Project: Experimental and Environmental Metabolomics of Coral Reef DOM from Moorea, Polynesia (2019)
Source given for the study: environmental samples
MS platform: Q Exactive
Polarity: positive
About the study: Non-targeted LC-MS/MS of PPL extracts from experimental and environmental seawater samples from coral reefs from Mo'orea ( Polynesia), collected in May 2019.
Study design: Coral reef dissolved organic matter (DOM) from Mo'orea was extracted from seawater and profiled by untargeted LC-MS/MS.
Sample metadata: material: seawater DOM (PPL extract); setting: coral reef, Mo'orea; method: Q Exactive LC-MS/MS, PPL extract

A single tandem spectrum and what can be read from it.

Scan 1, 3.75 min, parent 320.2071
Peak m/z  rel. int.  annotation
302.1967  36  C15H28NO5+ loss of H2O
288.1810  36  C14H26NO5+ loss of CH4O
270.1704  32  C14H24NO4+ loss of CH6O2
252.1597  27  C14H22NO3+ loss of CH8O3
234.1492  17  C14H20NO2+ loss of CH10O4
216.1385  14  C14H18NO+ loss of CH12O5
206.1540  8  C13H20NO+ loss of C2H10O5
154.0864  5  C8H12NO2+ loss of C7H18O4
150.0916  8  C9H12NO+ loss of C6H18O5
138.0914  5  C8H12NO+ loss of C7H18O5
126.0915  5  C7H12NO+ loss of C8H18O5
114.0915  100  C6H12NO+
97.0649  6  C6H9O+
96.0808  15  C6H10N+
95.0856  5  C7H11+
79.0545  11  C6H7+
Annotation?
Ion C15H30NO6+, likely [M+H]+ of C15H29NO6; structure open.
